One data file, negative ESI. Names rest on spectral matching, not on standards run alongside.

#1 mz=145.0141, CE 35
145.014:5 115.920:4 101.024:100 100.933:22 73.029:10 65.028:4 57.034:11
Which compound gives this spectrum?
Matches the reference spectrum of Alpha-ketoglutaric acid. Formula C5H6O5, ion [M-H]-, structure O=C(O)CCC(=O)C(=O)O. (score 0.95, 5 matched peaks). RT = 1.1 min.
Peaks: m/z 57.034 C3H5O- (C2O4 lost); m/z 73.029 C3H5O2- (C2O3 lost); m/z 101.024 C4H5O3- (CO2 lost); m/z 145.014 C5H5O5- precursor

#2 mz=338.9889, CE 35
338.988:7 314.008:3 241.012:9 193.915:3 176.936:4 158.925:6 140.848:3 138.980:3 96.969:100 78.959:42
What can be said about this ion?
C6H13O12P2-; most likely C6H14O12P2 as [M-H]-. No structure assigned. Class: Organooxygen compounds. (p = 0.99). RT = 1.0 min.
Chance of each structure for C6H14O12P2 [M-H]-: Fosfructose, O=P(O)(O)OCC1OC(O)(COP(=O)(O)O)C(O)C1O 30%; 1,6-di-O-phosphono-fructose, O=C(COP(=O)(O)O)C(O)C(O)C(O)COP(=O)(O)O 14%; Fructose 2,6-bisphosphate, O=P(O)(O)OCC1OC(CO)(OP(=O)(O)O)C(O)C1O 13%; something else 43%
Peaks: m/z 78.959 O3P-; m/z 96.969 H2O4P-; m/z 241.012 C6H10O8P- (H3PO4 lost); m/z 338.988 C6H13O12P2- precursor

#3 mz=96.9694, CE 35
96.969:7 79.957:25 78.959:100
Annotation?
The ion is H2O4P-. Possibly formed in the source. (p = 0.98). RT = 1.0 min.
Peaks: m/z 78.959 O3P- (H2O lost); m/z 96.969 H2O4P- precursor

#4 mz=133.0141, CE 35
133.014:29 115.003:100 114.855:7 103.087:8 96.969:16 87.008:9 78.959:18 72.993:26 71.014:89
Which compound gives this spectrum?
The ion is C4H5O5-. (p = 1.00). RT = 1.1 min.
Peaks: m/z 71.014 C3H3O2- (CH2O3 lost); m/z 72.993 C2HO3- (C2H4O2 lost); m/z 87.008 C3H3O3- (CH2O2 lost); m/z 115.003 C4H3O4- (H2O lost); m/z 133.014 C4H5O5- precursor

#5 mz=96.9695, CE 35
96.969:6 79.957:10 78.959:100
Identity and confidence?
The ion is H2O4P-. Possibly formed in the source. (p = 0.94). RT = 0.8 min.
Peaks: m/z 78.959 O3P- (H2O lost); m/z 96.969 H2O4P- precursor

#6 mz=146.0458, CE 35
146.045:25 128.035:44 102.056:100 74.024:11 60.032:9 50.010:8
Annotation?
The ion is C5H8NO4-. Class: Carboxylic acids and derivatives. (p = 1.00). RT = 0.8 min.
Peaks: m/z 74.024 C2H4NO2- (C3H4O2 lost); m/z 102.056 C4H8NO2- (CO2 lost); m/z 128.035 C5H6NO3- (H2O lost); m/z 146.045 C5H8NO4- precursor

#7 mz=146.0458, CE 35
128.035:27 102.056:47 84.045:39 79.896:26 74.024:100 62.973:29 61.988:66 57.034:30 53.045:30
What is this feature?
The ion is C5H8NO4-. Class: Carboxylic acids and derivatives. (p = 1.00). RT = 1.0 min.
Peaks: m/z 57.034 C3H5O- (C2H3NO3 lost); m/z 74.024 C2H4NO2- (C3H4O2 lost); m/z 84.045 C4H6NO- (CH2O3 lost); m/z 102.056 C4H8NO2- (CO2 lost); m/z 128.035 C5H6NO3- (H2O lost)

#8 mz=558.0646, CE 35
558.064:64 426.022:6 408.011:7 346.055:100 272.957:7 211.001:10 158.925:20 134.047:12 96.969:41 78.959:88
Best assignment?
Level 2: Adenosine 5'-diphosphoribose | C15H23N5O14P2 | [M-H]- | Nc1ncnc2c1ncn2C1OC(COP(=O)(O)OP(=O)(O)OCC2OC(O)C(O)C2O)C(O)C1O Could also be Nc1ncnc2c1ncn2C1OC(COP(=O)(O)OP(=O)(O)OCC(O)C(O)C(O)C=O)C(O)C1O. RT = 1.1 min.
Peaks: m/z 78.959 O3P-; m/z 96.969 H2O4P-; m/z 134.047 C5H4N5-; m/z 211.001 C5H8O7P-; m/z 272.957 C5H7O9P2-; m/z 346.055 C10H13N5O7P-; m/z 426.022 C10H14N5O10P2-; m/z 558.064 C15H22N5O14P2- precursor

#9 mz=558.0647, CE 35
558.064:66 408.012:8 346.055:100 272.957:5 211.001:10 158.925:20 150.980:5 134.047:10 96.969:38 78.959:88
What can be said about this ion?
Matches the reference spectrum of Adenosine 5'-diphosphoribose. Formula C15H23N5O14P2, ion [M-H]-, structure OC1C(O)C(COP(=O)(O)OP(=O)(O)OCC2OC(O)C(O)C2O)OC1n1cnc2c(N)ncnc21. Alternative with the same formula: Nc1ncnc2c1ncn2C1OC(COP(=O)(O)OP(=O)(O)OCC(O)C(O)C(O)C=O)C(O)C1O. (Nucleosides, nucleotides, and analogues > Purine nucleotides). RT = 1.0 min.
Peaks: m/z 78.959 O3P-; m/z 96.969 H2O4P-; m/z 134.047 C5H4N5-; m/z 150.980 C3H4O5P-; m/z 211.001 C5H8O7P-; m/z 272.957 C5H7O9P2-; m/z 346.055 C10H13N5O7P-; m/z 408.012 C10H12N5O9P2-; m/z 558.064 C15H22N5O14P2- precursor

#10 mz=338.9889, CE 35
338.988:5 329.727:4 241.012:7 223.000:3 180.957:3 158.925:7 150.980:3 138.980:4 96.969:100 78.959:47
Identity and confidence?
C6H13O12P2-; most likely C6H14O12P2 as [M-H]-. No structure assigned. (p = 0.99). RT = 1.1 min.
Chance of each structure for C6H14O12P2 [M-H]-: Fosfructose, O=P(O)(O)OCC1OC(O)(COP(=O)(O)O)C(O)C1O 30%; 1,6-di-O-phosphono-fructose, O=C(COP(=O)(O)O)C(O)C(O)C(O)COP(=O)(O)O 14%; Fructose 2,6-bisphosphate, O=P(O)(O)OCC1OC(CO)(OP(=O)(O)O)C(O)C1O 13%; something else 43%
Peaks: m/z 78.959 O3P-; m/z 96.969 H2O4P-; m/z 241.012 C6H10O8P- (H3PO4 lost); m/z 338.988 C6H13O12P2- precursor

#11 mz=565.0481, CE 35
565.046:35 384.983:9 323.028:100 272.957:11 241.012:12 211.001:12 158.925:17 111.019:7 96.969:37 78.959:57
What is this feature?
[M-H]-, C15H24N2O17P2, O=c1nc(O)ccn1C1OC(COP(=O)(O)OP(=O)(O)OC2OC(CO)C(O)C(O)C2O)C(O)C1O, Uridine diphosphate glucose [level 2] Stereochemistry is not determined. Compound class: Nucleosides, nucleotides, and analogues > Pyrimidine nucleotides. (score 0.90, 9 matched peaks). RT = 0.9 min.
Peaks: m/z 78.959 O3P-; m/z 96.969 H2O4P-; m/z 111.019 C4H3N2O2-; m/z 211.001 C5H8O7P-; m/z 241.012 C6H10O8P-; m/z 323.028 C9H12N2O9P-; m/z 384.983 C9H11N2O11P2-; m/z 565.046 C15H23N2O17P2- precursor

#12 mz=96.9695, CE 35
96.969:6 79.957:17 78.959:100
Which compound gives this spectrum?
The ion is H2O4P-. Possibly formed in the source. (p = 0.94). RT = 0.9 min.
Peaks: m/z 78.959 O3P- (H2O lost); m/z 96.969 H2O4P- precursor

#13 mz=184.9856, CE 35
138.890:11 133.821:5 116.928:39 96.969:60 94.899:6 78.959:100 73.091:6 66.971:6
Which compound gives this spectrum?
C3H6O7P-; most likely C3H7O7P as [M-H]-. No structure assigned. (p = 0.98). RT = 1.1 min.
Chance of each structure for C3H7O7P [M-H]-: 2-phosphoglyceric acid, O=C(O)C(CO)OP(=O)(O)O 34%; 3-phosphoglyceric acid, O=C(O)C(O)COP(=O)(O)O 30%; phosphono 2,3-dihydroxypropanoate, O=C(OP(=O)(O)O)C(O)CO 4%; something else 32%
Peaks: m/z 78.959 O3P-; m/z 96.969 H2O4P- (C3H4O3 lost)

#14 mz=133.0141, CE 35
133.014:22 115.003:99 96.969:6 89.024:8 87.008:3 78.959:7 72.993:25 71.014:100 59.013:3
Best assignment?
The ion is C4H5O5-. (p = 1.00). RT = 1.0 min.
Peaks: m/z 71.014 C3H3O2- (CH2O3 lost); m/z 72.993 C2HO3- (C2H4O2 lost); m/z 89.024 C3H5O3- (CO2 lost); m/z 115.003 C4H3O4- (H2O lost); m/z 133.014 C4H5O5- precursor

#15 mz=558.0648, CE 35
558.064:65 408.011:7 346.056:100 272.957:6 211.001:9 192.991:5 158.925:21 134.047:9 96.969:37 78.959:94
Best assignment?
C15H23N5O14P2, seen as [M-H]-. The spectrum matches Adenosine 5'-diphosphoribose, Nc1ncnc2c1ncn2C1OC(COP(=O)(O)OP(=O)(O)OCC2OC(O)C(O)C2O)C(O)C1O (MSI level 2). Ambiguous: Nc1ncnc2c1ncn2C1OC(COP(=O)(O)OP(=O)(O)OCC(O)C(O)C(O)C=O)C(O)C1O fits too. RT = 0.9 min.
Peaks: m/z 78.959 O3P-; m/z 96.969 H2O4P-; m/z 134.047 C5H4N5-; m/z 192.991 C5H6O6P-; m/z 211.001 C5H8O7P-; m/z 346.056 C10H13N5O7P-; m/z 408.011 C10H12N5O9P2-; m/z 558.064 C15H22N5O14P2- precursor

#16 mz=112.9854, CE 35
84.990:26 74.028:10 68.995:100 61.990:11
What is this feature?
The ion is C2F3O2-. (p = 0.97). RT = 0.6 min.
Peaks: m/z 68.995 CF3- (CO2 lost); m/z 84.990 CF3O- (CO lost)

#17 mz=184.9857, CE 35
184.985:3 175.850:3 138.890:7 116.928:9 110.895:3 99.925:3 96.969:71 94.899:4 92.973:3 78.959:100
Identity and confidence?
C3H6O7P-; most likely C3H7O7P as [M-H]-. No structure assigned. (p = 0.97). RT = 0.9 min.
Chance of each structure for C3H7O7P [M-H]-: 2-phosphoglyceric acid, O=C(O)C(CO)OP(=O)(O)O 33%; 3-phosphoglyceric acid, O=C(O)C(O)COP(=O)(O)O 30%; phosphono 2,3-dihydroxypropanoate, O=C(OP(=O)(O)O)C(O)CO 4%; something else 33%
Peaks: m/z 78.959 O3P-; m/z 96.969 H2O4P- (C3H4O3 lost); m/z 184.985 C3H6O7P- precursor

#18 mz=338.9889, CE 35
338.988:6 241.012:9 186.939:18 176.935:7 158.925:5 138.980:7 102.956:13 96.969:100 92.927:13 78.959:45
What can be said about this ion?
C6H13O12P2-; most likely C6H14O12P2 as [M-H]-. No structure assigned. Class: Organooxygen compounds. (p = 0.94). RT = 0.6 min.
Chance of each structure for C6H14O12P2 [M-H]-: Fructose 2,6-bisphosphate, O=P(O)(O)OCC1OC(CO)(OP(=O)(O)O)C(O)C1O 30%; O=P(O)(O)OC1C(O)OC(CO)C(O)C1OP(=O)(O)O 14%; Inositol 3,4-bisphosphate, O=P(O)(O)OC1C(O)C(O)C(O)C(O)C1OP(=O)(O)O 8%; Glucose-1,6-diphosphate, O=P(O)(O)OCC1OC(OP(=O)(O)O)C(O)C(O)C1O 8%; 1,6-di-O-phosphono-fructose, O=C(COP(=O)(O)O)C(O)C(O)C(O)COP(=O)(O)O 7%; something else 33%
Peaks: m/z 78.959 O3P-; m/z 96.969 H2O4P-; m/z 138.980 C2H4O5P-; m/z 241.012 C6H10O8P- (H3PO4 lost); m/z 338.988 C6H13O12P2- precursor

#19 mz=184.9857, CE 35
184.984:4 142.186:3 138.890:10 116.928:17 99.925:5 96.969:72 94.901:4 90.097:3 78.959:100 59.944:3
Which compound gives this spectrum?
C3H6O7P-; most likely C3H7O7P as [M-H]-. No structure assigned. (p = 0.98). RT = 1.0 min.
Chance of each structure for C3H7O7P [M-H]-: 2-phosphoglyceric acid, O=C(O)C(CO)OP(=O)(O)O 34%; 3-phosphoglyceric acid, O=C(O)C(O)COP(=O)(O)O 30%; phosphono 2,3-dihydroxypropanoate, O=C(OP(=O)(O)O)C(O)CO 4%; something else 32%
Peaks: m/z 78.959 O3P-; m/z 96.969 H2O4P- (C3H4O3 lost); m/z 184.984 C3H6O7P- precursor

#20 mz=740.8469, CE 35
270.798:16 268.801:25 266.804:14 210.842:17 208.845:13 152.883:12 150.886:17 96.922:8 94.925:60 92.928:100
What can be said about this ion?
Unknown. RT = 0.6 min

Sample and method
Sample origin: Vibrio cholerae
Instrument: Thermo Fusion Orbitrap
Material: bacterial cells
Method: rp neg
Strain: N16961 background
This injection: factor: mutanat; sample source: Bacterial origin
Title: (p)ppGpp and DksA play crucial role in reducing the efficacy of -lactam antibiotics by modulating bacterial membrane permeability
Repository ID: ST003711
